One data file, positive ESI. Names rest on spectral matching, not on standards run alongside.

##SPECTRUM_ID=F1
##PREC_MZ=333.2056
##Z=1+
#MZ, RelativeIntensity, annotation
207.1016, 1.00, C12H15O3+
333.2056, 0.60, C20H29O4+ precursor
275.1638, 0.60, 
153.0910, 0.53, C9H13O2+
208.1049, 0.21, 
150.0311, 0.15, C8H6O3+•
276.1670, 0.15, 
263.1633, 0.14, 
107.0859, 0.13, C8H11+
71.0498, 0.11, C4H7O+
125.0964, 0.10, C8H13O+
315.1951, 0.08, 
154.0946, 0.07, 
109.1014, 0.06, C8H13+
193.1225, 0.06, C12H17O2+
257.1536, 0.06, C17H21O2+
67.0550, 0.05, C5H7+
315.2311, 0.05, 
225.1129, 0.04, C12H17O4+
95.0499, 0.03, 
81.0704, 0.02, 
69.0706, 0.02, 
200.0833, 0.02, 
123.0441, 0.02, 
277.1711, 0.02, 
95.0859, 0.02, 
68.9979, 0.02, 
316.1980, 0.02, 
Result: Ion C20H29O4+, likely [M+H]+ of C20H28O4; structure open. Class: Benzopyrans. It comes off at 31 s.
Candidates for C20H28O4 [M+H]+, with the chance of each: Cannabichromanon, CCCCCc1cc(O)c2c(c1)OC(C)(C)C(CCC(C)=O)C2=O 53%; none of these 47%

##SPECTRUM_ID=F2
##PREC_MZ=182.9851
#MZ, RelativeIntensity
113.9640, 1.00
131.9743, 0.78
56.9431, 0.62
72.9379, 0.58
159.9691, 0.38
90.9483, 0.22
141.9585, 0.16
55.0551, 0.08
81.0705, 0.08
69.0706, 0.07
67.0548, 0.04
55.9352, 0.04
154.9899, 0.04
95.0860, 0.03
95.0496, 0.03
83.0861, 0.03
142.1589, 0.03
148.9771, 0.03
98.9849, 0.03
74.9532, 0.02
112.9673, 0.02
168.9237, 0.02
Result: Unassigned. It comes off at 34 s.

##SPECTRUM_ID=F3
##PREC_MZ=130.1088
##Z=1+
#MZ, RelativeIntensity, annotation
60.0565, 1.00, 
71.0611, 0.53, C3H7N2+
130.1088, 0.40, C4H12N5+ precursor
85.0515, 0.19, 
88.0875, 0.17, C3H10N3+
113.0826, 0.07, C4H9N4+
70.0660, 0.04, 
68.0251, 0.03, 
Result: Ion C4H12N5+, likely [M+H]+ of C4H11N5; structure open. Class: Organonitrogen compounds. It comes off at 45 s.

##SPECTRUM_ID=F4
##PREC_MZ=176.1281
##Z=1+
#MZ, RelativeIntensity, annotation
176.1282, 1.00, C8H18NO3+ precursor
118.0865, 0.42, C5H12NO2+
59.0500, 0.42, C3H7O+
149.0234, 0.25, 
100.0762, 0.13, C5H10NO+
70.0659, 0.04, C4H8N+
65.0393, 0.04, C5H5+
58.0659, 0.03, C3H8N+
121.0286, 0.03, 
90.9770, 0.03, 
59.0737, 0.03, 
72.0815, 0.02, C4H10N+
60.0564, 0.02, 
60.0532, 0.01, 
121.0395, 0.01, 
Result: The ion is C8H18NO3+. It comes off at 47 s.

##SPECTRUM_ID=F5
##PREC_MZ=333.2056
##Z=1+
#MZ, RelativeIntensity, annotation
207.1014, 1.00, C12H15O3+
333.2054, 0.67, C20H29O4+ precursor
275.1637, 0.58, 
153.0909, 0.47, C9H13O2+
150.0309, 0.16, C8H6O3+•
107.0858, 0.16, C8H11+
263.1637, 0.14, 
208.1048, 0.12, 
276.1675, 0.12, 
125.0962, 0.11, C8H13O+
71.0499, 0.09, C4H7O+
315.2318, 0.08, 
315.1956, 0.07, C20H27O3+
109.1017, 0.07, C8H13+
193.1211, 0.06, 
123.0442, 0.06, C7H7O2+
257.1534, 0.06, C17H21O2+
225.1114, 0.05, 
154.0944, 0.04, 
81.0705, 0.04, 
69.0705, 0.04, 
67.0549, 0.03, 
264.1670, 0.03, 
107.0493, 0.02, 
55.0549, 0.02, 
Result: Ion C20H29O4+, likely [M+H]+ of C20H28O4; structure open. Class: Benzopyrans. It comes off at 52 s.
Candidates for C20H28O4 [M+H]+, with the chance of each: Cannabichromanon, CCCCCc1cc(O)c2c(c1)OC(C)(C)C(CCC(C)=O)C2=O 53%; none of these 47%

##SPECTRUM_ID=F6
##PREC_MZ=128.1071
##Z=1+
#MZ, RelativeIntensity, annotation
128.1071, 1.00, C7H14NO+ precursor
55.0551, 0.23, C4H7+
58.0660, 0.15, C3H8N+
97.0288, 0.15, 
69.0342, 0.11, C4H5O+
82.0657, 0.10, C5H8N+
83.0860, 0.10, C6H11+
86.0606, 0.09, C4H8NO+
110.0967, 0.08, C7H12N+
69.0707, 0.07, C5H9+
83.0499, 0.07, C5H7O+
70.0659, 0.07, C4H8N+
100.0761, 0.06, C5H10NO+
85.0514, 0.05, 
72.0450, 0.05, C3H6NO+
71.0499, 0.05, C4H7O+
81.0704, 0.05, C6H9+
86.0968, 0.05, C5H12N+
101.0599, 0.04, 
88.0398, 0.04, 
96.0811, 0.04, C6H10N+
112.0764, 0.03, C6H10NO+
85.0291, 0.02, 
105.0033, 0.02, 
110.0605, 0.02, 
56.0503, 0.02, C3H6N+
67.0550, 0.02, C5H7+
84.0815, 0.02, C5H10N+
Result: The ion is C7H14NO+. It comes off at 54 s.

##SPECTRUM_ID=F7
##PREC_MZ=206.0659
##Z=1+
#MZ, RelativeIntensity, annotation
160.0604, 1.00, C6H10NO4+
102.0554, 0.35, C4H8NO2+
72.0451, 0.28, C3H6NO+
149.0234, 0.26, 
56.0504, 0.23, C3H6N+
88.0399, 0.21, C3H6NO2+
114.0552, 0.10, C5H8NO2+
87.0446, 0.10, C4H7O2+
132.0657, 0.09, C5H10NO3+
161.0645, 0.08, 
60.0452, 0.06, C2H6NO+
86.0607, 0.06, C4H8NO+
95.0859, 0.06, 
57.0707, 0.05, C4H9+
67.0549, 0.04, C5H7+
55.9352, 0.04, 
65.0394, 0.02, 
91.0547, 0.02, 
206.0648, 0.02, C7H12NO6+ precursor
107.0859, 0.02, 
81.0704, 0.02, 
Result: Ion C7H12NO6+, likely [M+H]+ of C7H11NO6; structure open. Class: Carboxylic acids and derivatives. It comes off at 61 s.
Candidates for C7H11NO6 [M+H]+, with the chance of each: 2-[bis(carboxymethyl)amino]propanoic acid, CC(C(=O)O)N(CC(=O)O)CC(=O)O 18%; CC(=CN(CC(=O)O)CC(=O)O)OO 4%; none of these 78%

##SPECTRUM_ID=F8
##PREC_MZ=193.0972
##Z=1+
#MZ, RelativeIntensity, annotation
96.0449, 1.00, C5H6NO+
193.0971, 0.77, C10H13N2O2+ precursor
135.0441, 0.37, C8H7O2+
124.0507, 0.24, 
97.0530, 0.23, 
80.0501, 0.22, C5H6N+
107.0494, 0.20, C7H7O+
98.0606, 0.19, C5H8NO+
58.0660, 0.19, C3H8N+
165.1023, 0.09, C9H13N2O+
167.0563, 0.08, 
175.0868, 0.08, C10H11N2O+
68.0502, 0.08, C4H6N+
148.0758, 0.06, C9H10NO+
149.0459, 0.06, 
134.0601, 0.06, C8H8NO+
106.0657, 0.04, C7H8N+
79.0548, 0.04, C6H7+
163.0865, 0.04, 
120.0808, 0.04, 
142.0607, 0.03, 
97.0482, 0.03, 
130.0693, 0.03, 
70.0658, 0.03, 
55.0298, 0.03, 
81.0704, 0.03, 
55.0550, 0.03, 
136.0751, 0.03, 
Result: The ion is C10H13N2O2+. It comes off at 62 s.

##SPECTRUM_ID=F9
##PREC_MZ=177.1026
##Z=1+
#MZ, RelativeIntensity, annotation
177.1023, 1.00, C10H13N2O+ precursor
80.0502, 0.60, C5H6N+
98.0605, 0.16, C5H8NO+
149.0234, 0.11, 
70.0658, 0.03, C4H8N+ pyrrolinium (proline/pyrrolidine immonium)
132.0807, 0.03, 
81.0534, 0.03, 
65.0393, 0.03, 
120.0810, 0.02, C8H10N+
121.0285, 0.01, 
159.0921, 0.01, 
Result: Level 2: cotinine | C10H12N2O | [M+H]+ | CN1C(=O)CCC1c1cccnc1. Belongs to Organoheterocyclic compounds / Pyridines and derivatives. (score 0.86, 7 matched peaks). It comes off at 62 s.

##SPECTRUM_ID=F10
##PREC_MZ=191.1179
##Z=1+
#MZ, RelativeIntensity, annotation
160.0756, 1.00, C10H10NO+
191.1176, 0.41, C11H15N2O+ precursor
130.0651, 0.27, C9H8N+
132.0808, 0.18, C9H10N+
132.0443, 0.14, C8H6NO+
128.0194, 0.13, 
161.0793, 0.10, 
149.0233, 0.07, 
129.0657, 0.07, 
142.0647, 0.06, C10H8N+
59.0501, 0.06, C3H7O+
173.1073, 0.06, C11H13N2+
146.0298, 0.05, 
115.0544, 0.05, C9H7+
105.0700, 0.05, C8H9+
118.0649, 0.05, C8H8N+
148.0755, 0.04, C9H10NO+
117.0574, 0.03, 
72.0448, 0.03, 
58.0658, 0.03, 
86.9932, 0.02, 
Result: Ion C11H15N2O+, likely [M+H]+ of C11H14N2O; structure open. Class: Indoles and derivatives. It comes off at 65 s.
Candidates for C11H14N2O [M+H]+, with the chance of each: alline, CN1CCC2(O)c3ccccc3NC12 38%; N-Methylserotonin, CNCCc1c[nH]c2ccc(O)cc12 8%; Cytisine, O=c1cccc2n1CC1CNCC2C1 7%; Norpsilocin, CNCCc1c[nH]c2cccc(O)c12 3%; none of these 44%

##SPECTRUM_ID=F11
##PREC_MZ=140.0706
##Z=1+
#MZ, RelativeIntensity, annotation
122.0602, 1.00, C7H8NO+
95.0496, 0.57, C6H7O+
97.0652, 0.41, C6H9O+
53.0395, 0.28, C4H5+
100.1125, 0.24, 
94.0656, 0.22, C6H8N+
105.0451, 0.18, 
81.0341, 0.17, C5H5O+
67.0551, 0.15, C5H7+
140.0706, 0.13, C7H10NO2+ precursor
96.0446, 0.11, C5H6NO+
69.0455, 0.09, 
58.0659, 0.08, C3H8N+
55.0551, 0.07, C4H7+
121.0398, 0.07, 
123.0636, 0.07, 
55.0186, 0.06, C3H3O+
116.9722, 0.06, 
95.0861, 0.06, 
51.0238, 0.06, C4H3+
56.9656, 0.05, 
77.0391, 0.05, C6H5+
79.0550, 0.05, C6H7+
112.0760, 0.05, C6H10NO+
68.0502, 0.03, 
100.0245, 0.03, 
65.0393, 0.03, 
98.0684, 0.03, 
Result: Ion C7H10NO2+, likely [M+H]+ of C7H9NO2; structure open. It comes off at 66 s.
Candidates for C7H9NO2 [M+H]+, with the chance of each: 4-[amino(hydroxy)methyl]phenol, NC(O)c1ccc(O)cc1 26%; none of these 74%

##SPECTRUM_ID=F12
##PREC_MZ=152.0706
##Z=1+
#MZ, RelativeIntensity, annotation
134.0602, 1.00, C8H8NO+
135.0441, 0.69, C8H7O2+
110.0604, 0.42, C6H8NO+
106.0655, 0.29, C7H8N+
152.0705, 0.29, C8H10NO2+ precursor
128.0195, 0.28, 
79.0549, 0.16, C6H7+
100.0248, 0.15, 
107.0495, 0.13, C7H7O+
118.0351, 0.12, 
86.9933, 0.11, 
105.0037, 0.11, 
89.0603, 0.09, 
146.0297, 0.09, 
135.0633, 0.09, 
81.0705, 0.08, C6H9+
82.0657, 0.08, C5H8N+
95.0495, 0.08, C6H7O+
124.0756, 0.07, C7H10NO+
67.0549, 0.06, C5H7+
109.0650, 0.06, C7H9O+
93.0704, 0.06, C7H9+
130.0170, 0.06, 
109.0526, 0.05, 
129.0206, 0.05, 
68.9828, 0.05, 
96.0812, 0.05, C6H10N+
107.0857, 0.05, 
Result: The ion is C8H10NO2+. It comes off at 66 s.

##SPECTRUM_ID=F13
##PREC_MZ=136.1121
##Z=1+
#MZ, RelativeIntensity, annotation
91.0548, 1.00, C7H7+
136.1122, 0.12, C9H14N+ precursor
92.0581, 0.06, 
Result: The ion is C9H14N+. It comes off at 66 s.

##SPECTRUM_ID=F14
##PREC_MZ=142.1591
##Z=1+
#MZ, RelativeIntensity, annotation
142.1590, 1.00, C9H20N+ precursor
58.0660, 0.28, C3H8N+
98.0605, 0.10, 
124.0759, 0.08, 
55.0551, 0.08, C4H7+
95.0496, 0.05, 
100.1123, 0.04, C6H14N+
120.0239, 0.03, 
70.0658, 0.02, C4H8N+
96.0812, 0.02, 
53.0394, 0.02, C4H5+
97.0079, 0.02, 
105.0450, 0.01, 
69.0705, 0.01, 
114.0916, 0.01, 
84.0813, 0.01, 
51.0240, 0.01, 
Result: The ion is C9H20N+. It comes off at 67 s.

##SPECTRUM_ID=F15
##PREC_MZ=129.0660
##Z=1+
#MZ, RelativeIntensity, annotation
88.0399, 1.00, C3H6NO2+
129.0660, 0.94, C5H9N2O2+ precursor
72.0452, 0.77, C3H6NO+
99.0446, 0.64, 
71.0498, 0.33, C4H7O+
55.0552, 0.26, C4H7+
57.0709, 0.23, C4H9+
58.0661, 0.22, C3H8N+
100.0761, 0.14, 
69.0342, 0.13, C4H5O+
85.1018, 0.13, 
70.0658, 0.12, C4H8N+
84.0449, 0.06, C4H6NO+
69.0707, 0.06, 
97.0080, 0.06, 
83.0863, 0.06, 
74.0970, 0.05, 
84.0815, 0.05, 
53.0030, 0.04, C3HO+
112.0756, 0.04, 
88.0758, 0.03, 
60.0452, 0.03, 
86.0967, 0.03, 
82.0660, 0.03, 
85.0653, 0.03, 
58.0294, 0.03, 
78.0724, 0.02, 
60.0810, 0.02, 
Result: The ion is C5H9N2O2+. It comes off at 68 s.

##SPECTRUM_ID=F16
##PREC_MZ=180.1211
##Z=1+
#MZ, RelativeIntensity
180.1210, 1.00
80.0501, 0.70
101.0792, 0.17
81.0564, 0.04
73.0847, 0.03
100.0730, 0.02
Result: Not annotated. It comes off at 68 s.

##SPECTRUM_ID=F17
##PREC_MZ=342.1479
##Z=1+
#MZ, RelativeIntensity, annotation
342.1478, 1.00, C15H24N3O4S+ precursor
112.1124, 0.52, C7H14N+
84.0814, 0.18, C5H10N+
214.0167, 0.16, C8H8NO4S+
58.0660, 0.13, C3H8N+
98.0969, 0.07, C6H12N+
113.1156, 0.03, 
56.0504, 0.03, C3H6N+
70.0657, 0.02, C4H8N+ pyrrolinium (proline/pyrrolidine immonium)
67.0549, 0.02, C5H7+
55.0551, 0.02, C4H7+
65.0394, 0.01, 
69.0705, 0.01, C5H9+
215.0195, 0.01, 
Result: Level 2: Sulpiride | C15H23N3O4S | [M+H]+ | CCN1CCCC1CNC(=O)c1cc(S(N)(=O)=O)ccc1OC. Belongs to Benzenoids > Benzene and substituted derivatives. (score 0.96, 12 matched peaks). It comes off at 69 s.

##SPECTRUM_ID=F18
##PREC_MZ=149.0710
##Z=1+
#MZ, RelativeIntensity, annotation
149.0709, 1.00, C8H9N2O+ precursor
134.0475, 0.32, C7H6N2O+•
65.0394, 0.16, C5H5+
121.0286, 0.12, 
106.0529, 0.06, C6H6N2+•
73.0656, 0.04, 
121.0397, 0.03, C6H5N2O+
59.0501, 0.03, 
91.0547, 0.03, C7H7+
111.0445, 0.03, 
108.0445, 0.03, C6H6NO+
97.0081, 0.02, 
93.0339, 0.02, C6H5O+
135.0509, 0.02, 
105.0339, 0.02, C7H5O+
123.9646, 0.01, 
Result: The ion is C8H9N2O+. It comes off at 69 s.
Candidates for C8H8N2O [M+H]+, with the chance of each: 5-methoxybenzimidazole, COc1ccc2nc[nH]c2c1 34%; N-methyl-1,3-benzoxazol-2-amine, CNc1nc2ccccc2o1 14%; none of these 52%

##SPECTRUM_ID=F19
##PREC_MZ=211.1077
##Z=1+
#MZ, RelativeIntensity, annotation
96.0449, 1.00, C5H6NO+
211.1077, 0.52, C10H15N2O3+ precursor
98.0605, 0.34, C5H8NO+
193.0975, 0.32, C10H13N2O2+
89.0604, 0.22, C4H9O2+
166.0862, 0.13, C9H12NO2+
95.0495, 0.12, C6H7O+
194.0817, 0.12, C10H12NO3+
124.0758, 0.12, C7H10NO+
148.0759, 0.12, C9H10NO+
195.1241, 0.12, 
133.0858, 0.11, C6H13O3+
97.0533, 0.09, 
55.0552, 0.09, C4H7+
68.0503, 0.09, C4H6N+
70.0659, 0.08, C4H8N+
141.0005, 0.08, 
81.0705, 0.07, C6H9+
79.0549, 0.07, C6H7+
97.0288, 0.06, C5H5O2+
136.0395, 0.06, C7H6NO2+
110.0602, 0.06, C6H8NO+
93.0705, 0.06, C7H9+
82.0658, 0.06, C5H8N+
69.0342, 0.06, C4H5O+
194.1542, 0.06, 
69.0705, 0.05, C5H9+
120.0810, 0.05, C8H10N+
Result: The ion is C10H15N2O3+. It comes off at 71 s.

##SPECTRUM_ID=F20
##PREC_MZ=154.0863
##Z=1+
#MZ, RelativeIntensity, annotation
154.0862, 1.00, C8H12NO2+ precursor
109.0650, 0.92, C7H9O+
126.0914, 0.51, C7H12NO+
72.9378, 0.46, 
95.0496, 0.41, C6H7O+
67.0551, 0.38, C5H7+
137.0597, 0.32, C8H9O2+
112.0761, 0.30, C6H10NO+
84.0812, 0.29, C5H10N+
81.0704, 0.29, C6H9+
113.9638, 0.28, 
131.9743, 0.24, 
108.0811, 0.23, C7H10N+
136.0758, 0.22, C8H10NO+
92.0579, 0.22, 
96.0448, 0.21, C5H6NO+
114.0917, 0.18, 
90.9482, 0.17, 
93.0703, 0.17, C7H9+
79.0548, 0.16, C6H7+
91.0549, 0.15, C7H7+
109.1015, 0.15, 
69.0704, 0.13, C5H9+
130.0167, 0.13, 
55.0550, 0.12, C4H7+
110.0601, 0.11, C6H8NO+
95.0857, 0.09, C7H11+
96.0811, 0.09, C6H10N+
Result: The ion is C8H12NO2+. It comes off at 74 s.

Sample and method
Source given for the study: Water
Material: river water passive sampler extract
Method: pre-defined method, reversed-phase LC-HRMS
